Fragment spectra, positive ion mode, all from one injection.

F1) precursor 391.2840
[moz = 81.0701 rel = 13.9 ann = C6H9+ | moz = 105.0700 rel = 20.4 ann = C8H9+ | moz = 133.1013 rel = 19.4 ann = C10H13+ | moz = 145.1012 rel = 14.6 ann = C11H13+ | moz = 149.0235 rel = 25.3 ann = C8H5O3+ | moz = 159.1170 rel = 50.8 ann = C12H15+ | moz = 199.1483 rel = 13.5 ann = C15H19+ | moz = 337.2522 rel = 21.3 ann = C24H33O+ loss of 3 H2O | moz = 355.2636 rel = 100.0 ann = C24H35O2+ loss of 2 H2O | moz = 373.2740 rel = 44.7 ann = C24H37O3+ loss of H2O]
-> Ion C24H39O4+, likely [M+H]+ of C24H38O4; structure open. Confidence 0.81. tR 278 s.
Chance of each structure for C24H38O4 [M+H]+: CC(CCC(=O)O)C1CCC2C3CC(=O)C4CC(O)CCC4(C)C3CCC12C: 0.09; 3beta,7beta-Dihydroxychol-5-en-24-oic Acid, CC(CCC(=O)O)C1CCC2C3C(O)C=C4CC(O)CCC4(C)C3CCC12C: 0.05; other: 0.86

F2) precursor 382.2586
[moz = 60.0812 rel = 21.6 ann = C3H10N+ | moz = 81.0701 rel = 10.6 ann = C6H9+ | moz = 85.0286 rel = 61.1 ann = C4H5O2+ | moz = 91.0543 rel = 8.3 ann = C7H7+ | moz = 95.0856 rel = 12.7 ann = C7H11+ | moz = 119.0856 rel = 12.2 ann = C9H11+ | moz = 135.1169 rel = 8.9 ann = C10H15+ | moz = 161.1327 rel = 23.4 ann = C12H17+ | moz = 232.1181 rel = 100.0 ann = C10H18NO5+ | moz = 382.2593 rel = 92.4 ann = C21H36NO5+ precursor]
-> Fragments are those of a acylcarnitine. Mass fits CAR 14:3;O, C21H35NO5, as [M+H]+. tR 281 s.

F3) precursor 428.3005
[moz = 60.0812 rel = 22.7 ann = C3H10N+ | moz = 81.0700 rel = 10.0 ann = C6H9+ | moz = 85.0286 rel = 81.9 ann = C4H5O2+ | moz = 93.0699 rel = 8.3 ann = C7H9+ | moz = 95.0855 rel = 8.9 ann = C7H11+ | moz = 121.1013 rel = 21.4 ann = C9H13+ | moz = 135.1167 rel = 11.3 ann = C10H15+ | moz = 213.1646 rel = 10.1 ann = C16H21+ | moz = 249.1847 rel = 21.5 ann = C16H25O2+ | moz = 428.3011 rel = 100.0 ann = C23H42NO6+ precursor]
-> Level 3: CAR 16:2;O2 | C23H41NO6 | [M+H]+. tR 281 s.

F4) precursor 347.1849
[moz = 95.0857 rel = 48.6 ann = C7H11+ | moz = 119.0858 rel = 50.5 ann = C9H11+ | moz = 123.0804 rel = 71.9 ann = C8H11O+ | moz = 171.1169 rel = 43.9 ann = C13H15+ | moz = 179.1429 rel = 50.4 ann = C12H19O+ | moz = 183.1165 rel = 38.5 ann = C14H15+ | moz = 223.1481 rel = 46.4 ann = C17H19+ | moz = 241.1594 rel = 38.8 ann = C17H21O+ | moz = 283.1687 rel = 100.0 ann = C19H23O2+ loss of CH2O2 + H2O | moz = 301.1784 rel = 54.7]
-> Ion formula C20H27O5+; adduct and structure open. Confidence 1.00. tR 283 s.

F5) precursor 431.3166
[moz = 95.0856 rel = 36.4 ann = C7H11+ | moz = 101.0599 rel = 20.8 ann = C5H9O2+ | moz = 113.0963 rel = 25.1 ann = C7H13O+ | moz = 145.1012 rel = 19.2 ann = C11H13+ | moz = 147.1172 rel = 20.7 ann = C11H15+ | moz = 159.1168 rel = 34.1 ann = C12H15+ | moz = 161.1329 rel = 26.8 ann = C12H17+ | moz = 173.1329 rel = 22.3 ann = C13H17+ | moz = 255.2104 rel = 24.5 ann = C19H27+ | moz = 413.3056 rel = 100.0 ann = C27H41O3+ loss of H2O]
-> Ion formula C27H43O4+; adduct and structure open. Confidence 1.00. tR 286 s.

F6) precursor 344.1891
[moz = 71.0859 rel = 20.4 ann = C5H11+ | moz = 88.0394 rel = 23.2 ann = C3H6NO2+ | moz = 95.0856 rel = 19.3 ann = C7H11+ | moz = 155.1432 rel = 42.2 ann = C10H19O+ | moz = 222.1856 rel = 97.2 ann = C14H24NO+ | moz = 223.1696 rel = 30.8 ann = C14H23O2+ | moz = 239.1467 rel = 100.0 ann = C14H23OS+ | moz = 240.1958 rel = 28.0 ann = C14H26NO2+ | moz = 280.1728 rel = 18.5 ann = C16H26NOS+ loss of CH2O2 + H2O | moz = 344.1896 rel = 69.9 ann = C17H30NO4S+ precursor]
-> Ion C17H30NO4S+, likely [M+H]+ of C17H29NO4S; structure open. Confidence 0.78. tR 287 s.

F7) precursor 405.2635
[moz = 93.0701 rel = 27.1 ann = C7H9+ | moz = 95.0857 rel = 28.3 ann = C7H11+ | moz = 105.0700 rel = 100.0 ann = C8H9+ | moz = 107.0855 rel = 30.5 ann = C8H11+ | moz = 145.1011 rel = 30.8 ann = C11H13+ | moz = 147.1171 rel = 28.5 ann = C11H15+ | moz = 341.2474 rel = 66.8 | moz = 351.2328 rel = 41.0 ann = C24H31O2+ loss of 3 H2O | moz = 369.2427 rel = 48.1 ann = C24H33O3+ loss of 2 H2O | moz = 387.2537 rel = 65.7 ann = C24H35O4+ loss of H2O]
-> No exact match. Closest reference: cholic acid, CC(CCC(=O)O)C1CCC2C3C(O)CC4CC(O)CCC4(C)C3CC(O)C12C ([M+H-H2O]+ 391.2843), shifted by +13.9793 (+O -H2). 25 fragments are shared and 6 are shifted. Ion formula C24H37O5+. The formula is firmer than the structure. tR 289 s.

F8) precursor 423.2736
[moz = 81.0699 rel = 8.6 ann = C6H9+ | moz = 93.0700 rel = 21.0 ann = C7H9+ | moz = 95.0856 rel = 26.2 ann = C7H11+ | moz = 105.0700 rel = 20.5 ann = C8H9+ | moz = 147.1170 rel = 18.0 ann = C11H15+ | moz = 323.2370 rel = 8.1 ann = C23H31O+ | moz = 341.2484 rel = 38.4 ann = C23H33O2+ loss of CH6O4 | moz = 351.2319 rel = 20.5 ann = C24H31O2+ loss of H8O4 | moz = 405.2633 rel = 100.0 ann = C24H37O5+ loss of H2O | moz = 423.2775 rel = 10.6 ann = C24H39O6+ precursor]
-> Ion formula C24H39O6+; adduct and structure open. Confidence 0.97. tR 291 s.

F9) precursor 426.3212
[moz = 145.1012 rel = 4.3 ann = C11H13+ | moz = 159.1170 rel = 5.5 ann = C12H15+ | moz = 199.1482 rel = 3.8 ann = C15H19+ | moz = 213.1639 rel = 7.2 ann = C16H21+ | moz = 245.1536 rel = 5.7 | moz = 319.2419 rel = 5.0 | moz = 337.2523 rel = 6.6 ann = C24H33O+ loss of H11NO4 | moz = 355.2635 rel = 100.0 ann = C24H35O2+ loss of H9NO3 | moz = 356.2668 rel = 13.7 | moz = 373.2740 rel = 28.6 ann = C24H37O3+ loss of 2 H2O + NH3]
-> Level 2: cholic acid | C24H40O5 | [M+NH4]+ | CC(CCC(=O)O)C1CCC2C3C(O)CC4CC(O)CCC4(C)C3CC(O)C12C. tR 295 s.

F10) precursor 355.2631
[moz = 105.0700 rel = 9.8 ann = C8H9+ | moz = 107.0855 rel = 13.1 ann = C8H11+ | moz = 119.0856 rel = 11.4 ann = C9H11+ | moz = 133.1012 rel = 11.0 ann = C10H13+ | moz = 145.1012 rel = 14.0 ann = C11H13+ | moz = 147.1169 rel = 12.4 ann = C11H15+ | moz = 159.1170 rel = 14.4 ann = C12H15+ | moz = 199.1482 rel = 10.6 ann = C15H19+ | moz = 213.1639 rel = 14.6 ann = C16H21+ | moz = 355.2635 rel = 100.0 ann = C24H35O2+ precursor]
-> Ion formula C24H35O2+; adduct and structure open. Confidence 1.00. tR 296 s.

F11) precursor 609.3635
[moz = 81.0701 rel = 34.9 ann = C6H9+ | moz = 109.1013 rel = 100.0 ann = C8H13+ | moz = 127.1120 rel = 16.3 ann = C8H15O+ | moz = 145.1223 rel = 13.4 ann = C8H17O2+ | moz = 253.1959 rel = 11.5 ann = C19H25+ | moz = 269.1898 rel = 19.0 ann = C19H25O+ | moz = 271.2055 rel = 27.0 ann = C19H27O+ | moz = 397.3104 rel = 10.7 ann = C27H41O2+ | moz = 415.3210 rel = 25.3 ann = C27H43O3+ | moz = 433.3316 rel = 56.3 ann = C27H45O4+]
-> Ion formula C33H53O10+; adduct and structure open. Confidence 0.95. tR 302 s.

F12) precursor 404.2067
[moz = 69.0339 rel = 11.0 ann = C4H5O+ | moz = 93.0700 rel = 5.9 ann = C7H9+ | moz = 105.0700 rel = 100.0 ann = C8H9+ | moz = 106.0733 rel = 4.1 | moz = 111.0441 rel = 3.4 | moz = 121.0649 rel = 45.0 ann = C8H9O+ | moz = 129.0547 rel = 5.8 ann = C6H9O3+ | moz = 147.0653 rel = 5.8 ann = C6H11O4+]
-> Ion C22H30NO6+, likely [M+NH4]+ of C22H26O6; structure open. Confidence 0.98. tR 303 s.
Chance of each structure for C22H26O6 [M+NH4]+: Cc1ccc(C2OC3COC(c4ccc(C)cc4)OC3C(C(O)CO)O2)cc1: 0.47; Cc1ccc(C2OCC(C(O)C(O)C3COC(c4ccc(C)cc4)O3)O2)cc1: 0.09; Cc1ccccc1C1OC2COC(c3ccccc3C)OC2C(C(O)CO)O1: 0.04; Cc1ccc(C2OCC(C3OC(c4ccc(C)cc4)OC3C(O)CO)O2)cc1: 0.03; other: 0.37

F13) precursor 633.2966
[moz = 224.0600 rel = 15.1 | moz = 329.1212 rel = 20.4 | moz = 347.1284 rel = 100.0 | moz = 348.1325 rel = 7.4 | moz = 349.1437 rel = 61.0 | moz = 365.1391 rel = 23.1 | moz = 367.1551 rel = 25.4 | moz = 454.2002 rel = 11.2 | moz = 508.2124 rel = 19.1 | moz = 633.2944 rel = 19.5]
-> Unassigned. tR 306 s.

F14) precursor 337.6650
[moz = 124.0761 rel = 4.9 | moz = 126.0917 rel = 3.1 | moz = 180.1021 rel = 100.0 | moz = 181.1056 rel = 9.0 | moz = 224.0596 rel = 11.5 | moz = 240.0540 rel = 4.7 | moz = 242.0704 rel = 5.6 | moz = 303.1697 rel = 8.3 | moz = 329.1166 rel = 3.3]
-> No annotation. tR 308 s.

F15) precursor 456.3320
[moz = 60.0813 rel = 23.1 ann = C3H10N+ | moz = 81.0701 rel = 10.3 ann = C6H9+ | moz = 85.0286 rel = 92.7 ann = C4H5O2+ | moz = 93.0700 rel = 7.8 ann = C7H9+ | moz = 95.0856 rel = 8.1 ann = C7H11+ | moz = 121.1013 rel = 20.5 ann = C9H13+ | moz = 135.1169 rel = 18.7 ann = C10H15+ | moz = 277.2162 rel = 17.5 ann = C18H29O2+ | moz = 379.2486 rel = 8.1 ann = C22H35O5+ loss of C3H11NO | moz = 456.3326 rel = 100.0 ann = C25H46NO6+ precursor]
-> Fragments are those of a acylcarnitine. Mass fits CAR 18:2;O2, C25H45NO6, as [M+H]+. tR 311 s.

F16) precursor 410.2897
[moz = 60.0812 rel = 15.6 ann = C3H10N+ | moz = 67.0546 rel = 24.0 ann = C5H7+ | moz = 81.0701 rel = 8.7 ann = C6H9+ | moz = 85.0286 rel = 14.2 ann = C4H5O2+ | moz = 95.0856 rel = 8.6 ann = C7H11+ | moz = 109.1013 rel = 28.0 ann = C8H13+ | moz = 119.0856 rel = 15.3 ann = C9H11+ | moz = 133.1013 rel = 17.3 ann = C10H13+ | moz = 189.1638 rel = 23.1 ann = C14H21+ | moz = 410.2905 rel = 100.0 ann = C23H40NO5+ precursor]
-> Fragments are those of a acylcarnitine. Mass fits CAR 16:3;O, C23H39NO5, as [M+H]+. tR 312 s.

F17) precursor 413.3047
[moz = 60.0813 rel = 15.0 | moz = 81.0701 rel = 18.0 ann = C6H9+ | moz = 85.0286 rel = 84.4 ann = C4H5O2+ | moz = 95.0854 rel = 22.5 ann = C7H11+ | moz = 107.0855 rel = 14.0 ann = C8H11+ | moz = 121.1011 rel = 16.2 ann = C9H13+ | moz = 145.1007 rel = 16.9 ann = C11H13+ | moz = 159.1170 rel = 19.2 ann = C12H15+ | moz = 213.1636 rel = 15.8 ann = C16H21+ | moz = 413.3062 rel = 100.0 ann = C27H41O3+ precursor]
-> Best ion formula, uncertain: C27H41O3+. Confidence 0.87. tR 312 s.

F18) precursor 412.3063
[moz = 60.0813 rel = 15.8 ann = C3H10N+ | moz = 67.0546 rel = 11.3 ann = C5H7+ | moz = 81.0701 rel = 12.3 ann = C6H9+ | moz = 85.0286 rel = 100.0 ann = C4H5O2+ | moz = 95.0856 rel = 14.0 ann = C7H11+ | moz = 107.0855 rel = 12.1 ann = C8H11+ | moz = 109.1013 rel = 9.5 ann = C8H13+ | moz = 121.1012 rel = 10.1 ann = C9H13+ | moz = 159.1168 rel = 10.2 ann = C12H15+ | moz = 412.3054 rel = 80.4 ann = C23H42NO5+ precursor]
-> acylcarnitine; CAR 16:2;O; C23H41NO5; [M+H]+. tR 315 s.

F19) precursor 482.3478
[moz = 145.1012 rel = 10.6 ann = C11H13+ | moz = 159.1170 rel = 10.6 ann = C12H15+ | moz = 213.1639 rel = 9.6 ann = C16H21+ | moz = 253.1953 rel = 19.6 ann = C19H25+ | moz = 281.2261 rel = 9.0 | moz = 295.2416 rel = 8.1 | moz = 411.2898 rel = 100.0 ann = C27H39O3+ loss of H9NO3 | moz = 412.2939 rel = 13.9 | moz = 429.3004 rel = 51.8 ann = C27H41O4+ loss of 2 H2O + NH3 | moz = 430.3043 rel = 9.5]
-> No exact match. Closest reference: trihydroxycholestanoic acid, CC(CCCC(C)C1CCC2C3C(O)CC4CC(O)CCC4(C)C3CC(O)C12C)C(=O)O ([M+NH4]+ 468.3684), shifted by +13.9793 (+O -H2). (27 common, 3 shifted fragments) That gives C27H44O6 ([M+NH4]+). Reads as CH2 oxidized to a carbonyl. Treat the relationship as a lead only. tR 315 s.

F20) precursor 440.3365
[moz = 60.0813 rel = 15.0 ann = C3H10N+ | moz = 67.0546 rel = 19.4 ann = C5H7+ | moz = 81.0700 rel = 24.9 ann = C6H9+ | moz = 85.0286 rel = 100.0 ann = C4H5O2+ | moz = 95.0856 rel = 35.2 ann = C7H11+ | moz = 109.1013 rel = 13.3 ann = C8H13+ | moz = 123.1168 rel = 3.6 | moz = 144.1019 rel = 9.3 ann = C7H14NO2+ | moz = 422.3260 rel = 20.8 ann = C25H44NO4+ loss of H2O | moz = 440.3373 rel = 81.6 ann = C25H46NO5+ precursor]
-> Level 3: CAR 18:2;O | C25H45NO5 | [M+H]+. tR 316 s.
